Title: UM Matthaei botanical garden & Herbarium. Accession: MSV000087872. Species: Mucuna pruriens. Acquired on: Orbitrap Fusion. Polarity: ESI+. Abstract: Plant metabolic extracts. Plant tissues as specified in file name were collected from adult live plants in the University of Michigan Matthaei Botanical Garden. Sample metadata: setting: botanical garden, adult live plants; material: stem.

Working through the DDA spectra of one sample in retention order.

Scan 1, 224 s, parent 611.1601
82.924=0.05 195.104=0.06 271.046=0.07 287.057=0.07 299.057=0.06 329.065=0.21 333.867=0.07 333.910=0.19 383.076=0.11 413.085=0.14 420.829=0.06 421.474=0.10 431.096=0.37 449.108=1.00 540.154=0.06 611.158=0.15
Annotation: Composition C27H31O16+; not identified further. Likely class: Flavonoids. Confidence 1.00.
Peak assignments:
  611.158 = precursor
  449.108 = C21H21O11+ (C6H10O5 lost)
  431.096 = C21H19O10+ (C6H12O6 lost)
  413.085 = C21H17O9+ (C6H14O7 lost)
  383.076 = C20H15O8+
  329.065 = C17H13O7+
  271.046 = C11H11O8+

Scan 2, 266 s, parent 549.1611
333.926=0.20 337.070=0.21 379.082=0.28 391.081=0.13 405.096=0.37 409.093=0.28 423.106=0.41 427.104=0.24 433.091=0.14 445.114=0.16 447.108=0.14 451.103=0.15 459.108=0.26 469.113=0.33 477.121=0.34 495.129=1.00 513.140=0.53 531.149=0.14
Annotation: C26H29O13+; most likely C26H28O13 as [M+H]+. No structure assigned. Likely class: Flavonoids. Confidence 0.96.
Peak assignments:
  531.149 = C26H27O12+ (H2O lost)
  513.140 = C26H25O11+ (2 H2O lost)
  495.129 = C26H23O10+ (3 H2O lost)
  477.121 = C26H21O9+ (H8O4 lost)
  469.113 = C24H21O10+ (C2H8O3 lost)
  459.108 = C26H19O8+ (H10O5 lost)
  451.103 = C24H19O9+ (C2H10O4 lost)
  447.108 = C25H19O8+ (CH10O5 lost)
  445.114 = C22H21O10+ (C4H8O3 lost)
  433.091 = C24H17O8+ (C2H12O5 lost)
  427.104 = C22H19O9+ (C4H10O4 lost)
  423.106 = C23H19O8+ (C3H10O5 lost)
  405.096 = C23H17O7+ (C3H12O6 lost)
  337.070 = C19H13O6+
Candidates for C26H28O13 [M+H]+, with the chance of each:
  CC1OC(c2c(O)c(C3OCC(O)C(O)C3O)c3oc(-c4ccc(O)cc4)cc(=O)c3c2O)C(O)C(O)C1O (in silico): 8%
  CC1OC(c2c(O)c(C3OCC(O)C(O)C3O)c(O)c3c(=O)cc(-c4ccc(O)cc4)oc23)C(O)C(O)C1O (in silico): 4%
  other: 88%

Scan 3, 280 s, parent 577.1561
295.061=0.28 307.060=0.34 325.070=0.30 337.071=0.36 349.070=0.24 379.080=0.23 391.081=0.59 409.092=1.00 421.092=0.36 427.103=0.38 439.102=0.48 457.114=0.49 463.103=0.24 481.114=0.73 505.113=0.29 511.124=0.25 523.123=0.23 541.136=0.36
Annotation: C27H29O14+; most likely C27H28O14 as [M+H]+. No structure assigned. Likely class: Flavonoids. Confidence 0.81.
Peak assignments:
  541.136 = C27H25O12+ (2 H2O lost)
  523.123 = C27H23O11+ (3 H2O lost)
  511.124 = C26H23O11+ (CH6O3 lost)
  505.113 = C27H21O10+ (H8O4 lost)
  481.114 = C25H21O10+ (C2H8O4 lost)
  463.103 = C25H19O9+ (C2H10O5 lost)
  457.114 = C23H21O10+ (C4H8O4 lost)
  439.102 = C23H19O9+ (C4H10O5 lost)
  427.103 = C22H19O9+ (C5H10O5 lost)
  409.092 = C22H17O8+ (C5H12O6 lost)
  379.080 = C21H15O7+ (C6H14O7 lost)
  349.070 = C20H13O6+
  337.071 = C19H13O6+
  325.070 = C18H13O6+
  307.060 = C18H11O5+
  295.061 = C17H11O5+

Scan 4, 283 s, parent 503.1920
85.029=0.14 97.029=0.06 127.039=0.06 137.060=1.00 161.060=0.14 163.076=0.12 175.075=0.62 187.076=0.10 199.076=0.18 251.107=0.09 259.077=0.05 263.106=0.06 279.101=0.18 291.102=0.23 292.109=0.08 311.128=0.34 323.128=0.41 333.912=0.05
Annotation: Composition C26H31O10+; not identified further. Confidence 1.00.
Peak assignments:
  323.128 = C20H19O4+ (C6H12O6 lost)
  311.128 = C19H19O4+ (C7H12O6 lost)
  291.102 = C19H15O3+
  279.101 = C18H15O3+
  263.106 = C18H15O2+
  259.077 = C18H11O2+
  251.107 = C17H15O2+
  199.076 = C13H11O2+
  187.076 = C12H11O2+
  175.075 = C11H11O2+
  163.076 = C10H11O2+
  161.060 = C10H9O2+
  137.060 = C8H9O2+
  127.039 = C6H7O3+
  97.029 = C5H5O2+
  85.029 = C4H5O2+

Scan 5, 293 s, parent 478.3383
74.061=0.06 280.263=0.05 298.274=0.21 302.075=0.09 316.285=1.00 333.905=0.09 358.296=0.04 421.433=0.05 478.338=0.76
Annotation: C24H48NO8+; most likely C24H47NO8 as [M+H]+. No structure assigned. Confidence 0.94.
Peak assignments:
  478.338 = precursor
  358.296 = C20H40NO4+ (C4H8O4 lost)
  316.285 = C18H38NO3+ (C6H10O5 lost)
  298.274 = C18H36NO2+ (C6H12O6 lost)
  280.263 = C18H34NO+ (C6H14O7 lost)
  74.061 = C3H8NO+

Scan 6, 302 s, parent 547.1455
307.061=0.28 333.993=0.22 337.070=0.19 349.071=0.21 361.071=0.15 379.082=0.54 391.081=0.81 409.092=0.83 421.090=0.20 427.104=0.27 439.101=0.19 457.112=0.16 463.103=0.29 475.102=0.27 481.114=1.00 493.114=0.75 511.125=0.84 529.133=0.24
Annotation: C26H27O13+; most likely C26H26O13 as [M+H]+. No structure assigned. Likely class: Flavonoids. Confidence 0.92.
Peak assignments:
  529.133 = C26H25O12+ (H2O lost)
  511.125 = C26H23O11+ (2 H2O lost)
  493.114 = C26H21O10+ (3 H2O lost)
  481.114 = C25H21O10+ (CH6O3 lost)
  475.102 = C26H19O9+ (H8O4 lost)
  463.103 = C25H19O9+ (CH8O4 lost)
  457.112 = C23H21O10+ (C3H6O3 lost)
  439.101 = C23H19O9+ (C3H8O4 lost)
  427.104 = C22H19O9+ (C4H8O4 lost)
  421.090 = C23H17O8+ (C3H10O5 lost)
  409.092 = C22H17O8+ (C4H10O5 lost)
  379.082 = C21H15O7+ (C5H12O6 lost)
  349.071 = C20H13O6+ (C6H14O7 lost)
  337.070 = C19H13O6+
  307.061 = C18H11O5+
Candidates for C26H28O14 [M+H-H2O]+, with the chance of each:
  Schaftoside, O=c1cc(-c2ccc(O)cc2)oc2c(C3OCC(O)C(O)C3O)c(O)c(C3OC(CO)C(O)C(O)C3O)c(O)c12: 9%
  Isoschaftoside, O=c1cc(-c2ccc(O)cc2)oc2c(C3OC(CO)C(O)C(O)C3O)c(O)c(C3OCC(O)C(O)C3O)c(O)c12: 4%
  other: 87%

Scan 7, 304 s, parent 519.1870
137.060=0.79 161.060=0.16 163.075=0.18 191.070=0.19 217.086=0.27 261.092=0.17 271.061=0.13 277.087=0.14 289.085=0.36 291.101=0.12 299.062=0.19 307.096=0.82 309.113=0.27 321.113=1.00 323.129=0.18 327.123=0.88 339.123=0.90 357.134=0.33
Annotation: Composition C26H31O11+; not identified further. Confidence 0.98.
Peak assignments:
  357.134 = C20H21O6+ (C6H10O5 lost)
  339.123 = C20H19O5+ (C6H12O6 lost)
  327.123 = C19H19O5+ (C7H12O6 lost)
  323.129 = C20H19O4+ (C6H12O7 lost)
  321.113 = C20H17O4+ (C6H14O7 lost)
  309.113 = C19H17O4+
  307.096 = C19H15O4+
  299.062 = C9H15O11+
  291.101 = C19H15O3+
  277.087 = C18H13O3+
  271.061 = C15H11O5+
  261.092 = C18H13O2+
  217.086 = C13H13O3+
  191.070 = C11H11O3+
  163.075 = C10H11O2+
  161.060 = C10H9O2+
  137.060 = C8H9O2+

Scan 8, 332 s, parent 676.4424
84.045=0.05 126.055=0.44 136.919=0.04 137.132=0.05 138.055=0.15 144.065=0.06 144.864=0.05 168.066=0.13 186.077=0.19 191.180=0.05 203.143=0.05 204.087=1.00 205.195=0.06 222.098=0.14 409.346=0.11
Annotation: Putatively 3-[(2-Acetamido-2-deoxyhexopyranosyl)oxy]-16-hydroxyolean-12-en-28-oic acid (C38H61NO9, [M+H]+): CC(O)=NC1C(OC2CCC3(C)C(CCC4(C)C3CC=C3C5CC(C)(C)CCC5(C(=O)O)C(O)CC34C)C2(C)C)OC(CO)C(O)C1O. Belongs to Lipids and lipid-like molecules > Prenol lipids.
Peak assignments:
  409.346 = C29H45O+
  222.098 = C8H16NO6+
  205.195 = C15H25+
  204.087 = C8H14NO5+
  191.180 = C14H23+
  186.077 = C8H12NO4+
  168.066 = C8H10NO3+
  144.065 = C6H10NO3+
  138.055 = C7H8NO2+
  126.055 = C6H8NO2+

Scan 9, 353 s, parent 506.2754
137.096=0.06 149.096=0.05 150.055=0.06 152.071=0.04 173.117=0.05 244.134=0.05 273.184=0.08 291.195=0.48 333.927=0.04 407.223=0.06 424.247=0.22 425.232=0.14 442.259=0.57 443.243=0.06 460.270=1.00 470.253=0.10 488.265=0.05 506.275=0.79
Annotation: Tentative composition C27H40NO8+. Confidence 0.69.
Peak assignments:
  506.275 = precursor
  488.265 = C27H38NO7+ (H2O lost)
  470.253 = C27H36NO6+ (2 H2O lost)
  460.270 = C26H38NO6+ (CH2O2 lost)
  443.243 = C26H35O6+ (CH5NO2 lost)
  442.259 = C26H36NO5+ (CH2O2 + H2O lost)
  425.232 = C26H33O5+ (CH7NO3 lost)
  424.247 = C26H34NO4+ (CH6O4 lost)
  407.223 = C26H31O4+ (CH9NO4 lost)
  291.195 = C18H27O3+
  273.184 = C18H25O2+
  244.134 = C15H18NO2+
  173.117 = C9H17O3+
  152.071 = C8H10NO2+
  150.055 = C8H8NO2+
  149.096 = C10H13O+
  137.096 = C9H13O+

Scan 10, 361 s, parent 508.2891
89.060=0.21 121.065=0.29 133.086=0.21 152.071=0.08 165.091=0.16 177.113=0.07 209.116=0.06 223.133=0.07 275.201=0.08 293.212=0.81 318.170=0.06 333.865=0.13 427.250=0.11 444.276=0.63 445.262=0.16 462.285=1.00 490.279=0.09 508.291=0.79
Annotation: Precursor ion composition C27H42NO8+; no structure assigned.
Peak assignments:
  508.291 = precursor
  490.279 = C27H40NO7+ (H2O lost)
  462.285 = C26H40NO6+ (CH2O2 lost)
  444.276 = C26H38NO5+ (CH2O2 + H2O lost)
  427.250 = C26H35O5+ (CH7NO3 lost)
  318.170 = C18H24NO4+ (C9H18O4 lost)
  293.212 = C18H29O3+
  275.201 = C18H27O2+
  223.133 = C13H19O3+
  165.091 = C10H13O2+
  152.071 = C8H10NO2+
  121.065 = C8H9O+

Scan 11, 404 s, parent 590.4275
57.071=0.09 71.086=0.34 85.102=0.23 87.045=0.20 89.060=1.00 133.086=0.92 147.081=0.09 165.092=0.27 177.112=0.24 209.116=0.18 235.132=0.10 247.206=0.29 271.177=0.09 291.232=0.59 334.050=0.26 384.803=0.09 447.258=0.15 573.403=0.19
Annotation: Composition C31H60NO9+; not identified further. Likely class: Phenol ethers. Confidence 1.00.
Peak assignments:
  573.403 = C31H57O9+ (NH3 lost)
  447.258 = C22H39O9+ (C9H21N lost)
  291.232 = C19H31O2+
  247.206 = C17H27O+
  165.092 = C10H13O2+
  147.081 = C10H11O+
  87.045 = C4H7O2+
  85.102 = C6H13+
  71.086 = C5H11+
  57.071 = C4H9+

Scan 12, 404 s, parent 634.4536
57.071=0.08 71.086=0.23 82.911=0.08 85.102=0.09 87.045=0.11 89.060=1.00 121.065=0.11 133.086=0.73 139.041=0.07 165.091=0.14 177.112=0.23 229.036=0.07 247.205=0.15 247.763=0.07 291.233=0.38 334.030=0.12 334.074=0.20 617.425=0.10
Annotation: C33H60O10, [M+NH4]+: Nonoxynol-9 or an isomer (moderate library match). CCCCCCCCCc1ccc(OCCOCCOCCOCCOCCOCCOCCOCCOCCO)cc1. Belongs to Benzenoids > Phenol ethers.
Peak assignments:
  617.425 = C33H61O10+ (NH3 lost)
  291.233 = C19H31O2+
  177.112 = C8H17O4+
  165.091 = C10H13O2+
  133.086 = C6H13O3+
  121.065 = C8H9O+
  89.060 = C4H9O2+
  87.045 = C4H7O2+
  85.102 = C6H13+
  71.086 = C5H11+
  57.071 = C4H9+

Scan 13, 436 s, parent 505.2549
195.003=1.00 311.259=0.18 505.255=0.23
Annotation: C22H43NaO9P+; most likely C22H43O9P as [M+Na]+. No structure assigned. Confidence 0.97.
Peak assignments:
  505.255 = precursor
  311.259 = C19H35O3+ (C3H8NaO6P lost)
  195.003 = C3H9NaO6P+

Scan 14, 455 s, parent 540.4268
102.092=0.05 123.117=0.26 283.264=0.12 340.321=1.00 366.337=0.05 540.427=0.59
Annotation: Composition C31H58NO6+; not identified further. Likely class: Fatty Acyls. Confidence 0.99.
Peak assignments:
  540.427 = precursor
  366.337 = C23H44NO2+ (C8H14O4 lost)
  340.321 = C21H42NO2+
  283.264 = C18H35O2+
  123.117 = C9H15+
  102.092 = C5H12NO+

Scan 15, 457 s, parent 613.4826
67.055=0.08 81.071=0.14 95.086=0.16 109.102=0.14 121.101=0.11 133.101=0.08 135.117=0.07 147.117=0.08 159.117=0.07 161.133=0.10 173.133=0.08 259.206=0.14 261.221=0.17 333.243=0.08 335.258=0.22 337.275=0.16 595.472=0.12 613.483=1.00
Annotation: C39H65O5+; most likely C39H64O5 as [M+H]+. No structure assigned. Likely class: Glycerolipids. Confidence 0.98.
Peak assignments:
  613.483 = precursor
  595.472 = C39H63O4+ (H2O lost)
  337.275 = C21H37O3+
  335.258 = C21H35O3+
  333.243 = C21H33O3+
  261.221 = C18H29O+
  259.206 = C18H27O+
  173.133 = C13H17+
  161.133 = C12H17+
  159.117 = C12H15+
  147.117 = C11H15+
  135.117 = C10H15+
  133.101 = C10H13+
  121.101 = C9H13+
  109.102 = C8H13+
  95.086 = C7H11+
  81.071 = C6H9+
  67.055 = C5H7+

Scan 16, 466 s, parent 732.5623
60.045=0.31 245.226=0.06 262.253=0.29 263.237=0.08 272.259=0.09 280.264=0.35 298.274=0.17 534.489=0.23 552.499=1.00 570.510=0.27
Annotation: C40H78NO10+; most likely C40H77NO10 as [M+H]+. No structure assigned. Likely class: Sphingolipids. Confidence 0.99.
Peak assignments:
  570.510 = C34H68NO5+ (C6H10O5 lost)
  552.499 = C34H66NO4+ (C6H12O6 lost)
  534.489 = C34H64NO3+ (C6H14O7 lost)
  298.274 = C18H36NO2+
  280.264 = C18H34NO+
  272.259 = C16H34NO2+
  263.237 = C18H31O+
  262.253 = C18H32N+
  245.226 = C18H29+
  60.045 = C2H6NO+

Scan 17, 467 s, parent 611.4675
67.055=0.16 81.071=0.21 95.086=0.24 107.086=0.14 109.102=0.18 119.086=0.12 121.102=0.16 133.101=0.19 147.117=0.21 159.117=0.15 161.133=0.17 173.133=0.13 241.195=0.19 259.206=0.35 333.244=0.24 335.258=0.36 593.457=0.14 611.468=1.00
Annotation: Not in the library, but it fragments like DG 36:6 offset by -2.0157 = -H2. Likely C39H62O5, observed as [M+H]+. Treat the relationship as a lead only.
Peak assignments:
  611.468 = precursor
  335.258 = C21H35O3+
  333.244 = C21H33O3+
  259.206 = C18H27O+
  173.133 = C13H17+
  161.133 = C12H17+
  159.117 = C12H15+
  147.117 = C11H15+
  133.101 = C10H13+
  121.102 = C9H13+
  119.086 = C9H11+
  109.102 = C8H13+
  107.086 = C8H11+
  95.086 = C7H11+
  81.071 = C6H9+
  67.055 = C5H7+

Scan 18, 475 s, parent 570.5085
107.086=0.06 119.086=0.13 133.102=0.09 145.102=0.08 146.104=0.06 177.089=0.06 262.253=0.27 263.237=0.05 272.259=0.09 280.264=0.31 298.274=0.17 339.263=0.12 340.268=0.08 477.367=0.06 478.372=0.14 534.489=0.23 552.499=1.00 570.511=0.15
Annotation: Composition C34H68NO5+; not identified further. Confidence 1.00.
Peak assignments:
  570.511 = precursor
  552.499 = C34H66NO4+ (H2O lost)
  534.489 = C34H64NO3+ (2 H2O lost)
  298.274 = C18H36NO2+
  280.264 = C18H34NO+
  272.259 = C16H34NO2+
  263.237 = C18H31O+
  262.253 = C18H32N+
  145.102 = C11H13+
  133.102 = C10H13+
  119.086 = C9H11+
  107.086 = C8H11+

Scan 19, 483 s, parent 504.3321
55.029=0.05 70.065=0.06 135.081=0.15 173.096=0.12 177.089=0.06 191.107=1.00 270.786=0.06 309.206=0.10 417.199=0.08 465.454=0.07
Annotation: C29H46NO6+; most likely C29H42O6 as [M+NH4]+. No structure assigned. Confidence 0.95.
Peak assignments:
  309.206 = C18H29O4+ (C11H17NO2 lost)
  191.107 = C12H15O2+
  173.096 = C12H13O+
  135.081 = C9H11O+

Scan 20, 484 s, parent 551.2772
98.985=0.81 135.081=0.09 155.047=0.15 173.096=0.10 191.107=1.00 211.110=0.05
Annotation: C29H44O8P+; most likely C29H43O8P as [M+H]+. No structure assigned. Confidence 0.91.
Peak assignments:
  211.110 = C8H20O4P+
  191.107 = C12H15O2+
  173.096 = C12H13O+
  155.047 = C4H12O4P+
  135.081 = C9H11O+
  98.985 = H4O4P+
Candidates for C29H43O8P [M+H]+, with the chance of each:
  CCCCOP(=O)(OCCCC)OCC(O)COc1ccc(C(C)(C)c2ccc(OCC3CO3)cc2)cc1 (in silico): 20%
  other: 80%

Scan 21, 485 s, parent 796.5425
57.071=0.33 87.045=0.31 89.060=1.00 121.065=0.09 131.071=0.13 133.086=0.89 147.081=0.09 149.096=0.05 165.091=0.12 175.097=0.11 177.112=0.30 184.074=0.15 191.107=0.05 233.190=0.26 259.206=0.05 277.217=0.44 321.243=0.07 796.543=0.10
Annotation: C40H78NO14+; most likely C40H74O14 as [M+NH4]+. No structure assigned. Confidence 0.98.
Peak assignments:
  796.543 = precursor
  321.243 = C20H33O3+
  277.217 = C18H29O2+
  259.206 = C18H27O+
  233.190 = C16H25O+
  191.107 = C12H15O2+
  184.074 = C9H12O4+•
  177.112 = C8H17O4+
  175.097 = C8H15O4+
  165.091 = C10H13O2+
  149.096 = C10H13O+
  147.081 = C10H11O+
  133.086 = C6H13O3+
  131.071 = C6H11O3+
  121.065 = C8H9O+
  89.060 = C4H9O2+
  87.045 = C4H7O2+
  57.071 = C4H9+
Candidates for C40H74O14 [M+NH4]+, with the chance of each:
  Triton X-100.13, CC(C)(C)CC(C)(C)c1ccc(OCCOCCOCCOCCOCCOCCOCCOCCOCCOCCOCCOCCOCCO)cc1: 48%
  CCCCCCCCc1ccc(OCCOCCOCCOCCOCCOCCOCCOCCOCCOCCOCCOCCOCCO)cc1: 15%
  other: 37%

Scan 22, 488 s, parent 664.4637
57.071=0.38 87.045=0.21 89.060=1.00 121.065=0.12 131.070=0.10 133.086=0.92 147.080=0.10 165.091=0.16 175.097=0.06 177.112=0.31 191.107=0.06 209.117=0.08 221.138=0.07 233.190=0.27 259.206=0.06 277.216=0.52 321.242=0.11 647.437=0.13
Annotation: Level 3: related to the [M+NH4]+ ion of Nonoxynol-9, CCCCCCCCCc1ccc(OCCOCCOCCOCCOCCOCCOCCOCCOCCO)cc1, with +CH2O (+30.0106 Da). Likely C34H62O11, observed as [M+NH4]+. The formula is firmer than the structure.
Peak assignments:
  647.437 = C34H63O11+ (NH3 lost)
  321.242 = C20H33O3+
  277.216 = C18H29O2+
  221.138 = C10H21O5+
  209.117 = C12H17O3+
  191.107 = C12H15O2+
  177.112 = C8H17O4+
  175.097 = C8H15O4+
  165.091 = C10H13O2+
  147.080 = C10H11O+
  133.086 = C6H13O3+
  131.070 = C6H11O3+
  121.065 = C8H9O+
  89.060 = C4H9O2+
  87.045 = C4H7O2+
  57.071 = C4H9+

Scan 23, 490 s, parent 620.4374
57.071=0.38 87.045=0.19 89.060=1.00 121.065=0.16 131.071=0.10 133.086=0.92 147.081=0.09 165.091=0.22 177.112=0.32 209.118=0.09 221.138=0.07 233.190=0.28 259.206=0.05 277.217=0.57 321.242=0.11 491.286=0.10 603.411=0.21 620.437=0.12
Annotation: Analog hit: Nonoxynol-9 | CCCCCCCCCc1ccc(OCCOCCOCCOCCOCCOCCOCCOCCOCCO)cc1 | [M+NH4]+ | delta -14.0157 | -CH2. Likely C32H58O10, observed as [M+NH4]+. Reads as one CH2 fewer (demethylated form or lower homolog). The link is tentative.
Peak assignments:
  620.437 = precursor
  603.411 = C32H59O10+ (NH3 lost)
  491.286 = C24H43O10+ (C8H19N lost)
  321.242 = C20H33O3+
  277.217 = C18H29O2+
  259.206 = C18H27O+
  233.190 = C16H25O+
  221.138 = C10H21O5+
  209.118 = C12H17O3+
  177.112 = C8H17O4+
  165.091 = C10H13O2+
  147.081 = C10H11O+
  133.086 = C6H13O3+
  131.071 = C6H11O3+
  121.065 = C8H9O+
  89.060 = C4H9O2+
  87.045 = C4H7O2+
  57.071 = C4H9+

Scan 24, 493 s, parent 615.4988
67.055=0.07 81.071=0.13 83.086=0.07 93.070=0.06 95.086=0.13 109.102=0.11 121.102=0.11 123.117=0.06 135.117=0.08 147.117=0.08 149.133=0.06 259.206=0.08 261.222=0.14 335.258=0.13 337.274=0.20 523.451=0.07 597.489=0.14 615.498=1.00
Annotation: Tentative composition C39H67O5+.
Peak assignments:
  615.498 = precursor
  597.489 = C39H65O4+ (H2O lost)
  523.451 = C36H59O2+ (C3H8O3 lost)
  337.274 = C21H37O3+
  335.258 = C21H35O3+
  261.222 = C18H29O+
  259.206 = C18H27O+
  149.133 = C11H17+
  147.117 = C11H15+
  135.117 = C10H15+
  123.117 = C9H15+
  121.102 = C9H13+
  109.102 = C8H13+
  95.086 = C7H11+
  93.070 = C7H9+
  83.086 = C6H11+
  81.071 = C6H9+
  67.055 = C5H7+

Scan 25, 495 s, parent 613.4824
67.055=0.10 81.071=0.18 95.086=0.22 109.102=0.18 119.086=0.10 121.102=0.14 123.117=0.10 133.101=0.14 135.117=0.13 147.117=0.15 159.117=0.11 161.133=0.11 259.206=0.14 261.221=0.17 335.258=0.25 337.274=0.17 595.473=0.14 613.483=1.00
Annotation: Composition C39H65O5+; not identified further. Confidence 1.00.
Peak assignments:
  613.483 = precursor
  595.473 = C39H63O4+ (H2O lost)
  337.274 = C21H37O3+
  335.258 = C21H35O3+
  261.221 = C18H29O+
  259.206 = C18H27O+
  161.133 = C12H17+
  159.117 = C12H15+
  147.117 = C11H15+
  135.117 = C10H15+
  133.101 = C10H13+
  123.117 = C9H15+
  121.102 = C9H13+
  119.086 = C9H11+
  109.102 = C8H13+
  95.086 = C7H11+
  81.071 = C6H9+
  67.055 = C5H7+

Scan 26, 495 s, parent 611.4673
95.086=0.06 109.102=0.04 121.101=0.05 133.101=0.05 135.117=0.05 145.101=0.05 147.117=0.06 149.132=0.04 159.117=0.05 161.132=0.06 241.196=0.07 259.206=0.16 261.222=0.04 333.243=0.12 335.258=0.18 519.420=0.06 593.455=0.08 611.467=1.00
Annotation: Composition C39H63O5+; not identified further. Confidence 0.99.
Peak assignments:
  611.467 = precursor
  593.455 = C39H61O4+ (H2O lost)
  519.420 = C36H55O2+ (C3H8O3 lost)
  335.258 = C21H35O3+
  333.243 = C21H33O3+
  261.222 = C18H29O+
  259.206 = C18H27O+
  241.196 = C18H25+
  161.132 = C12H17+
  159.117 = C12H15+
  149.132 = C11H17+
  147.117 = C11H15+
  145.101 = C11H13+
  135.117 = C10H15+
  133.101 = C10H13+
  121.101 = C9H13+
  109.102 = C8H13+
  95.086 = C7H11+

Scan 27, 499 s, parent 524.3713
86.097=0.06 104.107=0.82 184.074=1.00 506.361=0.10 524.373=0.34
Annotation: Level 3: LPC 18:0 | C26H54NO7P | [M+H]+. The spectrum gives chain length, not branching or attachment site.
Peak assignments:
  524.373 = precursor
  506.361 = C26H53NO6P+ (H2O lost)
  184.074 = C5H15NO4P+
  104.107 = C5H14NO+
  86.097 = C5H12N+

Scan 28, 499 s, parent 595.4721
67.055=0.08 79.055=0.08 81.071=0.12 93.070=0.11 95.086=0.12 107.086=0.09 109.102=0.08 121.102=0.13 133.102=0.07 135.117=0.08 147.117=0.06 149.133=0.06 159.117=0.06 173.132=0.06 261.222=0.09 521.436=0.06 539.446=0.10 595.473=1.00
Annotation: Composition C39H63O4+; not identified further. Likely class: Glycerolipids. Confidence 1.00.
Peak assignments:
  595.473 = precursor
  539.446 = C36H59O3+ (C3H4O lost)
  521.436 = C36H57O2+ (C3H6O2 lost)
  261.222 = C18H29O+
  173.132 = C13H17+
  159.117 = C12H15+
  149.133 = C11H17+
  147.117 = C11H15+
  135.117 = C10H15+
  133.102 = C10H13+
  121.102 = C9H13+
  109.102 = C8H13+
  107.086 = C8H11+
  95.086 = C7H11+
  93.070 = C7H9+
  81.071 = C6H9+
  79.055 = C6H7+
  67.055 = C5H7+

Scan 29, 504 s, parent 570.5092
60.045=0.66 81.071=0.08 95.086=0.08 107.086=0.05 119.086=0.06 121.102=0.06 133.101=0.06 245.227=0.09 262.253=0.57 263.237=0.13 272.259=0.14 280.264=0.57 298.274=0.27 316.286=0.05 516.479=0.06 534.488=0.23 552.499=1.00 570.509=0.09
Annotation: Composition C34H68NO5+; not identified further. Confidence 1.00.
Peak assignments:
  570.509 = precursor
  552.499 = C34H66NO4+ (H2O lost)
  534.488 = C34H64NO3+ (2 H2O lost)
  516.479 = C34H62NO2+ (3 H2O lost)
  316.286 = C18H38NO3+
  298.274 = C18H36NO2+
  280.264 = C18H34NO+
  272.259 = C16H34NO2+
  263.237 = C18H31O+
  262.253 = C18H32N+
  245.227 = C18H29+
  133.101 = C10H13+
  121.102 = C9H13+
  119.086 = C9H11+
  107.086 = C8H11+
  95.086 = C7H11+
  81.071 = C6H9+
  60.045 = C2H6NO+

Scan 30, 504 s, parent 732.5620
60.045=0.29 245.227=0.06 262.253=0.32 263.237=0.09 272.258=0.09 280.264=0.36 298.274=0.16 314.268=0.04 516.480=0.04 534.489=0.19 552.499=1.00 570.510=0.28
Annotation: C40H78NO10+; most likely C40H77NO10 as [M+H]+. No structure assigned. Likely class: Sphingolipids. Confidence 0.99.
Peak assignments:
  570.510 = C34H68NO5+ (C6H10O5 lost)
  552.499 = C34H66NO4+ (C6H12O6 lost)
  534.489 = C34H64NO3+ (C6H14O7 lost)
  314.268 = C18H36NO3+
  298.274 = C18H36NO2+
  280.264 = C18H34NO+
  272.258 = C16H34NO2+
  263.237 = C18H31O+
  262.253 = C18H32N+
  245.227 = C18H29+
  60.045 = C2H6NO+
